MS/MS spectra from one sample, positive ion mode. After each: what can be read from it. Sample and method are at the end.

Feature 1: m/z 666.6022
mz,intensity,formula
278.2861,4,
339.2885,24,C21H39O3+
367.3196,23,C23H43O3+
631.5607,100,
648.6236,9,
649.5569,5,
666.5956,22,precursor
Identity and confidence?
[M+NH4]+ of DG 18:1_20:1, C41H76O5 (rule-based lipid annotation). Double-bond positions are not determined. Retention time: 515 s.

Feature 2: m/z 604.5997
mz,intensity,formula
236.2365,4,C16H30N+
252.2704,4,
264.2679,44,C18H34N+
282.2791,7,C18H36NO+
340.3515,2,
586.5907,10,C40H76NO+ loss of H2O
604.6003,100,precursor
Best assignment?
The ion is C40H78NO2+. Likely class: Sphingolipids. (p = 1.00). Retention time: 510 s.

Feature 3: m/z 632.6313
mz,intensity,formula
252.2678,6,C17H34N+
264.2677,61,C18H34N+
282.2779,10,C18H36NO+
602.6212,3,C41H80NO+ loss of CH2O
614.6202,11,C42H80NO+ loss of H2O
632.6311,100,precursor
What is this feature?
The ion is C42H82NO2+. Likely class: Sphingolipids. (p = 1.00). Retention time: 535 s.

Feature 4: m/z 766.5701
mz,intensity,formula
184.0717,6,C9H12O4+•
361.2741,9,C23H37O3+
378.2766,9,
389.3027,22,C25H41O3+
406.3042,7,
579.5354,2,C37H71O4+ loss of C7H10NO3P
605.5494,3,C39H73O4+ loss of C5H8NO3P
625.5522,10,C42H73O3+ loss of C2H8NO4P
748.5609,5,C44H79NO6P+ loss of H2O
766.5692,100,precursor
What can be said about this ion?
The ion is C44H81NO7P+. Likely class: Glycerophospholipids. (p = 0.99). Retention time: 446 s.

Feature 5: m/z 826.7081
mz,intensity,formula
184.0775,7,
264.2643,5,
278.2845,11,C19H36N+
282.2784,4,C18H36NO+
628.6324,24,
646.6450,57,C43H84NO2+ loss of C6H12O6
767.5960,12,
808.7009,100,C49H94NO7+ loss of H2O
Which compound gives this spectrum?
Likely formula C49H95NO8 ([M+H]+, ion C49H96NO8+). Likely class: Sphingolipids. (p = 0.98). Retention time: 514 s.

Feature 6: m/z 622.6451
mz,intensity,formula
268.2995,25,C18H38N+
282.3172,5,C19H40N+
286.3099,3,C18H40NO+
300.3237,2,
340.3589,2,C22H46NO+
354.3736,8,C23H48NO+
604.6357,29,C41H82NO+ loss of H2O
605.5474,2,
605.5905,4,
622.6472,100,precursor
What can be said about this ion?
Likely formula C41H83NO2 ([M+H]+, ion C41H84NO2+). Likely class: Fatty Acyls. (p = 0.97). Retention time: 548 s.
Candidates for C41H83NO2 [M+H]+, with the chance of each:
CCCCCCCCCCCCCCCCCCCCCCC(=O)NC(C)C(O)CCCCCCCCCCCCCCC (in silico) (0.19)
none of these (0.81)

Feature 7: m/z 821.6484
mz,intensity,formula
184.0730,1,
638.5825,14,
762.5726,22,C43H82NNaO6P+ loss of C3H9N
819.0377,1,
821.6450,100,precursor
What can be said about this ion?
Likely formula C46H91N2O6P ([M+Na]+, ion C46H91N2NaO6P+). (p = 0.98). Retention time: 457 s.

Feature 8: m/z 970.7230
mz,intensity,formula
262.2566,10,
264.2691,12,C18H34N+
610.5880,21,
628.5979,100,
646.6124,16,C42H80NO3+
790.6542,5,C48H88NO7+ loss of C6H12O6
910.5571,7,
910.6119,8,
952.7053,94,C54H98NO12+ loss of H2O
970.7119,85,precursor
Identity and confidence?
Likely formula C54H99NO13 ([M+H]+, ion C54H100NO13+). Likely class: Sphingolipids. (p = 0.99). Retention time: 438 s.

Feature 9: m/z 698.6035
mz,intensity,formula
287.2764,5,
369.3499,100,C27H45+
370.3550,13,
371.3588,9,
663.5638,7,
698.6130,32,precursor
Identity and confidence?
Likely formula C45H76O4 ([M+NH4]+, ion C45H80NO4+). Likely class: Steroids and steroid derivatives. (p = 0.91). Retention time: 528 s.

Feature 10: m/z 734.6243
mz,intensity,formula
184.0724,19,C9H12O4+•
369.3494,21,C27H45+
437.3477,11,C26H47NO4+•
437.3627,12,C27H49O4+
461.3599,18,C29H49O4+
463.3790,8,C29H51O4+
549.4838,10,C35H65O4+ loss of C10H19NO2
575.5003,45,C37H67O4+ loss of C8H17NO2
609.2670,10,
734.6271,100,precursor
What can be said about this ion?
Formula only (level 4): ion C45H84NO6+; adduct uncertain. Retention time: 551 s.

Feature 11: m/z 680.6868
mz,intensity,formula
277.2158,12,
295.2258,29,
369.3508,100,C27H45+
663.4494,9,
663.5679,41,
Best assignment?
The ion is C44H90NO3+. Likely class: Sphingolipids. (p = 0.98). Retention time: 569 s.

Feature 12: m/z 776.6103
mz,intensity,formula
184.0734,61,C5H15NO4P+
185.0760,16,
186.0753,9,
341.0175,3,
733.4861,5,
758.6425,3,
776.6213,100,precursor
What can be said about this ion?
phosphatidylcholine; PC 35:0; C43H86NO8P; [M+H]+. Only the total of carbons and double bonds is known. Retention time: 449 s.

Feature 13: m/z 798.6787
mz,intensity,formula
264.2681,21,C18H34N+
600.6080,12,C41H78NO+ loss of C6H14O7
618.6149,40,C41H80NO2+ loss of C6H12O6
636.6242,7,C41H82NO3+ loss of C6H10O5
780.6679,100,C47H90NO7+ loss of H2O
798.6787,48,precursor
Identity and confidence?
Likely formula C47H91NO8 ([M+H]+, ion C47H92NO8+). Likely class: Sphingolipids. (p = 1.00). Retention time: 492 s.

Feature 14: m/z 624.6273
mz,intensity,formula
266.2849,6,C18H36N+
284.2946,12,C18H38NO+
340.3561,10,C22H46NO+
588.6030,5,
606.6151,100,C40H80NO2+ loss of H2O
624.6257,94,precursor
What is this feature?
Lipid Cer 40:0;O2 (C40H81NO3, [M+H]+), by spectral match. Sum composition; the individual chains are not resolved. Class: ceramide. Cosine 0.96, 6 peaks. Retention time: 517 s.

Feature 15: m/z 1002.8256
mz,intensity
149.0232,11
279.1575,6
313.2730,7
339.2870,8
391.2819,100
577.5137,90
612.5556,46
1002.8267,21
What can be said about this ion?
Unassigned. Retention time: 486 s.

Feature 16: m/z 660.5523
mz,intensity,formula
189.1735,5,
269.2237,8,
337.2753,49,C21H37O3+
339.2898,25,C21H39O3+
361.2718,14,C23H37O3+
363.2851,24,
545.4304,6,
625.5147,100,C41H69O4+ loss of H2O + NH3
643.5264,100,C41H71O5+ loss of NH3
660.5541,82,precursor
Identity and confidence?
DG 38:5, C41H70O5, [M+NH4]+; diacylglycerol by its class-specific fragments. Only the total of carbons and double bonds is known. Retention time: 454 s.

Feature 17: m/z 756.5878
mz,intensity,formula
184.0725,4,C5H15NO4P+
322.3469,2,C22H44N+
337.2735,41,C21H37O3+
420.3238,20,C22H47NO4P+
460.2800,2,C23H43NO6P+
615.5673,16,C41H75O3+ loss of C2H8NO4P
738.5746,2,C43H81NO6P+ loss of H2O
756.5878,100,precursor
Identity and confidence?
The ion is C43H83NO7P+. Likely class: Glycerophospholipids. (p = 1.00). Retention time: 474 s.

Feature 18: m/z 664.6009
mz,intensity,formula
367.3375,6,C27H43+
369.3491,100,C27H45+
383.3282,8,C27H43O+
608.3968,5,
646.6498,5,
647.5677,22,
What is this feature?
The ion is C45H78NO2+. Likely class: Steroids and steroid derivatives. (p = 1.00). Retention time: 561 s.

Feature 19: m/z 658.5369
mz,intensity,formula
175.1416,5,
203.1806,16,C15H23+
287.2402,23,
337.2728,94,C21H37O3+
337.2984,5,
339.2946,9,
361.2770,26,C26H35N+•
623.4968,21,
641.5123,54,C41H69O5+ loss of NH3
658.5396,100,precursor
What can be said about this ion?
The ion is C41H72NO5+. Likely class: Glycerolipids. (p = 1.00). Retention time: 436 s.

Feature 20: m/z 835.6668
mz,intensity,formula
652.5961,12,
776.5895,22,C44H84NNaO6P+ loss of C3H9N
835.6611,100,precursor
Best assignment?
Lipid SM 42:2;O2 (C47H93N2O6P, [M+Na]+); chains and positions are not fixed. (p = 0.96). Retention time: 466 s.

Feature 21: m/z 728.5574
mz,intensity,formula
307.3037,2,
337.2740,28,C21H37O3+
339.2894,30,C21H39O3+
390.2762,14,
392.2919,16,
460.2805,3,C23H43NO6P+
462.2987,5,C23H45NO6P+
579.5308,10,C37H71O4+ loss of C4H8NO3P
587.5358,17,C39H71O3+ loss of C2H8NO4P
728.5547,100,precursor
Annotation?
Likely formula C41H78NO7P ([M+H]+, ion C41H79NO7P+). Likely class: Glycerophospholipids. (p = 0.97). Retention time: 436 s.

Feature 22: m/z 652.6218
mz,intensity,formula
250.2541,7,C17H32N+
264.2669,16,C18H34N+
339.2831,5,
353.3080,6,
604.5900,5,
604.6197,9,
616.6019,29,C41H78NO2+ loss of 2 H2O
617.5591,15,
634.6122,100,C41H80NO3+ loss of H2O
652.6265,18,precursor
Annotation?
Likely formula C41H81NO4 ([M+H]+, ion C41H82NO4+). Likely class: Sphingolipids. (p = 0.97). Retention time: 510 s.

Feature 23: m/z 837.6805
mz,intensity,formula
654.6129,13,
778.6037,27,C44H86NNaO6P+ loss of C3H9N
837.6772,100,precursor
Best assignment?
Lipid SM 42:1;O2 (C47H95N2O6P, [M+Na]+); chains and positions are not fixed. (p = 0.94). Retention time: 495 s.

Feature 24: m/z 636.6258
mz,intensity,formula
264.2685,38,C18H34N+
278.2834,20,C19H36N+
282.2800,5,C18H36NO+
600.6066,11,C41H78NO+ loss of 2 H2O
618.6171,100,C41H80NO2+ loss of H2O
636.6287,18,precursor
Annotation?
Level 3: Cer 41:1;O2 | C41H81NO3 | [M+H]+. Sum composition; the individual chains are not resolved. Retention time: 520 s.

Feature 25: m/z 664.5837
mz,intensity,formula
264.2768,7,
337.2727,20,C21H37O3+
339.2881,25,C21H39O3+
365.3037,23,C23H41O3+
367.3189,24,C23H43O3+
628.6007,5,
629.5478,100,C41H73O4+ loss of H2O + NH3
646.6083,21,
647.5610,24,C41H75O5+ loss of NH3
664.5794,53,precursor
Annotation?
Level 3: DG 38:3 | C41H74O5 | [M+NH4]+. Retention time: 491 s.

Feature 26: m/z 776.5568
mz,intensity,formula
184.0742,2,C5H15NO4P+
294.3143,2,C20H40N+
307.2997,2,C21H39O+
385.2732,43,
392.2924,19,
508.2805,3,C27H43NO6P+
635.5373,11,
758.5408,2,
776.5555,100,precursor
Best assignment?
The ion is C45H79NO7P+. Likely class: Glycerophospholipids. (p = 1.00). Retention time: 434 s.

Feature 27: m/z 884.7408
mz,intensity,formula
184.0737,12,C5H15NO4P+
563.4592,2,
587.4563,2,
601.4997,1,
611.4625,2,C35H66NO5P+•
783.5798,2,
796.5331,2,
797.6216,2,
867.7003,5,
884.7399,100,precursor
Identity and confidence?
[M+H]+ of PC O-44:2, C52H102NO7P (rule-based lipid annotation). Retention time: 550 s.

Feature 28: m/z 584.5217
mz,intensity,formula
211.2125,6,
285.2450,35,C20H31N+•
311.2610,21,C22H33N+•
313.2710,25,
339.2835,52,
549.4847,100,C35H65O4+ loss of H2O + NH3
567.5005,8,C35H67O5+ loss of NH3
584.5218,40,precursor
Which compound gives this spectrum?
The ion is C35H70NO5+. Likely class: Glycerolipids. (p = 1.00). Retention time: 449 s.

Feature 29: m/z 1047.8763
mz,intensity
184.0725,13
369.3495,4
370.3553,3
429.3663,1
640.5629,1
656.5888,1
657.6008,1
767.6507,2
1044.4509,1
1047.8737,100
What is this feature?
No annotation. Retention time: 573 s.

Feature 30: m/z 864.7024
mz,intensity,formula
543.4385,4,C35H59O4+
545.4547,5,C35H61O4+
565.4802,10,C35H65O5+
567.4380,5,C37H59O4+
569.4571,5,C37H61O4+
577.5161,6,C37H69O4+
591.4957,18,C37H67O5+
597.4854,9,C39H65O4+
847.6904,9,
864.6996,100,precursor
Which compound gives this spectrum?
Lipid: TG 52:8 (C55H90O6, [M+NH4]+). Retention time: 570 s.

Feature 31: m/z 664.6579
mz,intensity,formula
266.2837,6,C18H36N+
278.2841,52,C19H36N+
296.2942,10,C19H38NO+
628.6356,14,C43H82NO+ loss of 2 H2O
646.6464,100,C43H84NO2+ loss of H2O
664.6571,18,precursor
Best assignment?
Likely formula C43H85NO3 ([M+H]+, ion C43H86NO3+). Likely class: Sphingolipids. (p = 0.99). Retention time: 543 s.

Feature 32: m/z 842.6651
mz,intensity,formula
184.0737,23,C5H15NO4P+
185.0764,2,
327.8880,1,
842.6558,100,precursor
Best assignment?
PC 40:2, C48H92NO8P, [M+H]+; phosphatidylcholine by its class-specific fragments. Retention time: 486 s.

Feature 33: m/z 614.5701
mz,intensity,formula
313.2728,21,C19H37O3+
341.3038,22,C21H41O3+
579.5325,100,C37H71O4+ loss of H2O + NH3
614.5648,12,precursor
Which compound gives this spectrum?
Lipid: DG 16:0_18:0 (C37H72O5, [M+NH4]+). Branching and the place of the chain on the backbone are not determined. Retention time: 507 s.

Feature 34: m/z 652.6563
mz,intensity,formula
266.2821,5,
284.2931,11,C18H38NO+
368.3893,8,C24H50NO+
616.6372,5,C42H82NO+ loss of 2 H2O
634.6465,100,C42H84NO2+ loss of H2O
652.6569,86,precursor
Annotation?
Lipid Cer 42:0;O2 (C42H85NO3, [M+H]+), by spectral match. Class: ceramide. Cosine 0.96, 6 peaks. Retention time: 543 s.

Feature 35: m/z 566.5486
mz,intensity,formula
236.2348,8,
252.2627,7,
264.2676,59,C18H34N+
282.2804,12,C18H36NO+
518.5374,6,
530.5259,15,C36H68NO+ loss of 2 H2O
548.5410,100,C36H70NO2+ loss of H2O
548.5729,6,
566.5454,14,precursor
What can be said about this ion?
Level 3: Cer 18:1;O2/18:0 | C36H71NO3 | [M+H]+. Double-bond positions are not determined. Retention time: 448 s.

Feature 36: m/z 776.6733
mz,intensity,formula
477.3811,5,C29H51NO4+•
479.4075,9,C30H55O4+
503.4066,16,C32H55O4+
505.4255,8,C32H57O4+
519.4336,5,
522.5148,4,
531.4269,4,
575.5032,45,C37H67O4+
758.7531,4,
776.6726,100,precursor
Annotation?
[M+NH4]+ of TG 45:3, C48H86O6 (rule-based lipid annotation). Only the total of carbons and double bonds is known. Retention time: 574 s.

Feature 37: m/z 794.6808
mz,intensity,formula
184.0729,3,C9H12O4+•
252.2723,1,
264.2682,13,C18H34N+
282.2728,3,
614.6225,10,C42H80NO+ loss of C6H12O6
616.6301,3,
632.6302,3,C42H82NO2+ loss of C6H10O5
759.6410,2,
792.1690,3,
794.6814,100,precursor
What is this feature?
Likely formula C48H93NO8 ([M+H-H2O]+, ion C48H92NO7+). Likely class: Sphingolipids. (p = 0.96). Retention time: 505 s.

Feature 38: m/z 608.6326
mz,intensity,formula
268.2991,29,C18H38N+
286.3105,4,C18H40NO+
340.3548,13,C22H46NO+
590.6216,35,C40H80NO+ loss of H2O
608.6301,100,precursor
What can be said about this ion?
Likely formula C40H81NO2 ([M+H]+, ion C40H82NO2+). Likely class: Fatty Acyls. (p = 1.00). Retention time: 538 s.
Candidates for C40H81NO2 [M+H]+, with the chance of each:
N-[(2S,3R)-3-hydroxyoctadecan-2-yl]docosanamide, CCCCCCCCCCCCCCCCCCCCCC(=O)NC(C)C(O)CCCCCCCCCCCCCCC (0.30)
CCCCCCCCCCCCCCCCCCCCCC(=O)NC(CO)CCCCCCCCCCCCCCCC (in silico) (0.05)
none of these (0.65)

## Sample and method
Species: Homo sapiens
Material: plasma
Clinical group: metabolic syndrome
Time: visit 3
Project: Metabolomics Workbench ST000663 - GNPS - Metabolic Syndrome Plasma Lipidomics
